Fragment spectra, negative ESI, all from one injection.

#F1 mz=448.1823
m/z 61.988; 100 | 59.014; 21 = C2H3O2- | 71.014; 4 = C3H3O2- | 300.994; 3 | 269.045; 3 | 101.024; 3 | 389.216; 3 | 125.025; 2 | 152.012; 2 | 302.003; 2
Annotation: Formula only (level 4): ion C19H30NO11-; adduct uncertain. Collision energy 27.5.

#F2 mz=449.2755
m/z 449.275; 100 = precursor | 287.223; 36 = C16H31O4- | 59.014; 16 = C2H3O2- | 71.014; 12 = C3H3O2- | 101.024; 8 = C4H5O3- | 89.024; 6 = C3H5O3- | 85.029; 5 = C4H5O2- | 269.212; 4 = C16H29O3- | 73.029; 4 = C3H5O2- | 183.030; 4 = C8H7O5-
Annotation: Ion C22H41O9-, likely [M-H]- of C22H42O9; structure open. Collision energy 27.5.
Structure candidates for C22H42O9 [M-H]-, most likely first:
O=C(O)CCCCCCCCCCCCCC(O)COC1OC(CO)C(O)C(O)C1O (in silico): 0.05
O=C(O)CCCCCCCCC(O)CCCCCCOC1OC(CO)C(O)C(O)C1O (in silico): 0.03
O=C(O)CCCCCCC(O)CCCCCCCCOC1OC(CO)C(O)C(O)C1O (in silico): 0.03
O=C(O)CCCCCCCC(O)CCCCCCCOC1OC(CO)C(O)C(O)C1O (in silico): 0.03
something else: 0.86

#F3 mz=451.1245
m/z 451.126; 100 = precursor | 169.014; 70 = C7H5O5- | 125.025; 54 = C6H5O3- | 137.061; 30 = C8H9O2- | 313.056; 21 = C13H13O9- | 123.009; 18 | 59.014; 17 = C2H3O2- | 151.004; 13 | 107.014; 10 | 137.025; 10 = C7H5O3-
Annotation: Ion formula C21H23O11-; adduct and structure open. Collision energy 27.5.

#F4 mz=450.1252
m/z 61.988; 100 | 387.129; 88 | 59.014; 58 = C2H3O2- | 391.234; 17 | 169.014; 12 = C7H5O5- | 125.024; 11 = C6H5O3- | 123.009; 9 | 71.014; 8 = C3H3O2- | 101.024; 8 = C4H5O3- | 388.133; 7
Annotation: Precursor ion composition C17H24NO13-; no structure assigned. Collision energy 27.5.

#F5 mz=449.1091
m/z 287.056; 100 = C15H11O6- | 109.030; 45 = C6H5O2- | 269.046; 35 = C15H9O5- | 163.004; 30 | 149.024; 18 = C8H5O3- | 259.061; 18 = C14H11O5- | 135.009; 17 | 59.014; 12 | 123.045; 12 = C7H7O2- | 225.055; 10 = C14H9O3-
Annotation: Level 3: related to the [M-H]- ion of Taxifolin 7-glucoside, O=C1c2c(O)cc(OC3OC(CO)C(O)C(O)C3O)cc2OC(c2ccc(O)c(O)c2)C1O, with -O (-15.9949 Da). That gives C21H22O11 ([M-H]-). Suggests one oxygen fewer (a deoxy form). Treat the relationship as a lead only. Collision energy 27.5.

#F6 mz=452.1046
m/z 137.024; 100 = C7H5O3- | 389.109; 81 | 247.025; 62 = C12H7O6- | 203.035; 56 = C11H7O4- | 138.028; 45 | 169.014; 32 = C7H5O5- | 125.024; 26 = C6H5O3- | 409.077; 22 | 246.017; 19 | 151.040; 16 = C8H7O3-
Annotation: The ion is best explained as C16H22NO14-. Collision energy 27.5.

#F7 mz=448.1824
m/z 61.988; 100 | 59.014; 7 = C2H3O2- | 137.024; 3 | 281.066; 3 | 405.119; 3 | 93.035; 3 | 122.037; 2
Annotation: The ion is best explained as C19H30NO11-. Collision energy 27.5.

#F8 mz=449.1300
m/z 449.130; 100 = precursor | 169.014; 31 = C7H5O5- | 125.025; 21 = C6H5O3- | 59.014; 15 = C2H3O2- | 123.009; 12 | 151.004; 11 | 271.046; 10 = C11H11O8- | 211.025; 7 = C9H7O6- | 107.014; 5 | 139.004; 5
Annotation: Ion formula C18H25O13-; adduct and structure open. Collision energy 27.5.

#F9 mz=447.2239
m/z 59.014; 100 = C2H3O2- | 61.988; 34 | 89.024; 25 = C3H5O3- | 71.014; 25 = C3H3O2- | 285.040; 22 | 387.203; 18 = C19H31O8- (C2H4O2 lost) | 101.024; 16 = C4H5O3- | 113.025; 10 = C5H5O3- | 119.035; 9 = C4H7O4- | 179.056; 8 = C6H11O6-
Annotation: Ion formula C21H35O10-; adduct and structure open. Collision energy 27.5.

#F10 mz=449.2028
m/z 59.014; 100 = C2H3O2- | 287.056; 9 | 109.029; 4 = C6H5O2- | 389.183; 4 | 199.043; 3 | 184.020; 3 | 269.045; 3 | 163.004; 2 | 259.062; 2 | 149.025; 2
Annotation: Ion formula C20H33O11-; adduct and structure open. Collision energy 27.5.

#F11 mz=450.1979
m/z 61.988; 100 | 313.056; 9 | 137.024; 8 = C7H5O3- | 169.014; 8 = C7H5O5- | 93.035; 6 = C6H5O- | 125.025; 6 = C6H5O3- | 59.014; 2
Annotation: Precursor ion composition C19H32NO11-; no structure assigned. Collision energy 27.5.

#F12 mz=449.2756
m/z 449.275; 100 = precursor | 287.223; 35 = C16H31O4- | 59.014; 15 = C2H3O2- | 71.014; 12 = C3H3O2- | 101.024; 7 = C4H5O3- | 85.030; 5 = C4H5O2- | 89.024; 5 = C3H5O3- | 113.025; 4 = C5H5O3- | 183.030; 4 = C8H7O5- | 269.212; 4 = C16H29O3-
Annotation: Ion C22H41O9-, likely [M-H]- of C22H42O9; structure open. Collision energy 27.5.
Structure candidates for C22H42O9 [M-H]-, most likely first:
O=C(O)CCCCCCCCCCCCCC(O)COC1OC(CO)C(O)C(O)C1O (in silico): 0.05
O=C(O)CCCCCCCCC(O)CCCCCCOC1OC(CO)C(O)C(O)C1O (in silico): 0.03
O=C(O)CCCCCCC(O)CCCCCCCCOC1OC(CO)C(O)C(O)C1O (in silico): 0.03
O=C(O)CCCCCCCC(O)CCCCCCCOC1OC(CO)C(O)C(O)C1O (in silico): 0.03
something else: 0.86

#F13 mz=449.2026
m/z 59.014; 100 = C2H3O2- | 389.181; 5 = C18H29O9- (C2H4O2 lost) | 347.172; 4 | 71.014; 3
Annotation: Ion formula C20H33O11-; adduct and structure open. Collision energy 27.5.

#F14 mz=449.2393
m/z 59.014; 100 = C2H3O2- | 389.218; 39 = C19H33O8- (C2H4O2 lost) | 89.024; 29 = C3H5O3- | 71.014; 24 = C3H3O2- | 101.024; 18 = C4H5O3- | 161.046; 15 = C6H9O5- | 113.025; 12 = C5H5O3- | 119.035; 12 = C4H7O4- | 179.056; 7 = C6H11O6- | 390.222; 6
Annotation: Ion formula C21H37O10-; adduct and structure open. Collision energy 27.5.

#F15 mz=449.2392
m/z 59.014; 100 = C2H3O2- | 389.219; 7 = C19H33O8- (C2H4O2 lost) | 71.014; 6 = C3H3O2- | 161.046; 6 = C6H9O5- | 101.024; 5 = C4H5O3- | 89.024; 5 = C3H5O3- | 269.045; 4 | 113.024; 3 | 227.165; 3 | 259.060; 3
Annotation: Ion formula C21H37O10-; adduct and structure open. Collision energy 27.5.
Structure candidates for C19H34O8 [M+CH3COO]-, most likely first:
7-Megastigmene-3,6,9-triol 9-glucoside, CC(C=CC1(O)C(C)CC(O)CC1(C)C)OC1OC(CO)C(O)C(O)C1O: 0.09
Rehmaionoside B, CC(O)C=CC1(O)C(C)(C)CCCC1(C)OC1OC(CO)C(O)C(O)C1O: 0.04
something else: 0.87

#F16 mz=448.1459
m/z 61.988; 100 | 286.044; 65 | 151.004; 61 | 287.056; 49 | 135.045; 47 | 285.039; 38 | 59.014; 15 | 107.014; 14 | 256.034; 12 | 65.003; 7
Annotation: No annotation. Collision energy 27.5.

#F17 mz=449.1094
m/z 287.056; 100 = C15H11O6- | 59.014; 85 = C2H3O2- | 109.030; 37 = C6H5O2- | 269.046; 31 = C15H9O5- | 163.004; 24 | 259.061; 22 = C14H11O5- | 149.025; 19 = C8H5O3- | 135.009; 17 | 123.045; 10 = C7H7O2- | 288.060; 9
Annotation: Ion C21H21O11-, likely [M-H]- of C21H22O11; structure open. Likely class: Flavonoids. Collision energy 27.5.

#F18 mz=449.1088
m/z 287.056; 100 = C15H11O6- | 109.029; 72 = C6H5O2- | 269.045; 51 = C15H9O5- | 449.108; 50 = precursor | 59.014; 49 = C2H3O2- | 61.988; 43 | 149.024; 39 = C8H5O3- | 259.061; 38 = C14H11O5- | 163.004; 31 | 135.009; 26
Annotation: Ion formula C21H21O11-; adduct and structure open. Collision energy 27.5.

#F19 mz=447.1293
m/z 243.066; 100 = C14H11O4- | 108.022; 18 = C6H4O2-• | 152.012; 16 = C7H4O4-• | 91.019; 15 | 255.030; 15 | 284.033; 14 = C15H8O6-• | 135.009; 13 | 227.035; 11 = C13H7O4- | 59.014; 11 = C2H3O2- | 285.040; 9
Annotation: Ion C22H23O10-, likely [M-H]- of C22H24O10; structure open. Collision energy 27.5.

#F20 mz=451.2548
m/z 59.014; 100 = C2H3O2- | 391.233; 26 = C19H35O8- (C2H4O2 lost) | 61.988; 9 | 388.133; 8 | 71.014; 7 = C3H3O2- | 101.024; 7 = C4H5O3- | 161.046; 5 = C6H9O5- | 89.024; 5 = C3H5O3- | 113.024; 4 = C5H5O3- | 85.029; 4 = C4H5O2-
Annotation: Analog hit: a known compound | CC(O)CCC1C(COC2OC(CO)C(O)C(O)C2O)CC(O)CC1(C)C | [M+HCOO]- | delta +14.0157 | +CH2. Likely C20H38O8, observed as [M+HCOO]-. Reads as one more CH2 (methylated form or homolog). The link is tentative. Collision energy 27.5.

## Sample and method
Organism listed for the study: Toxicodendron succedaneum
Instrument: Q Exactive
Project: Reference metabolome of Toxicodendron succedaneum, several tissues, redundant spectra removed
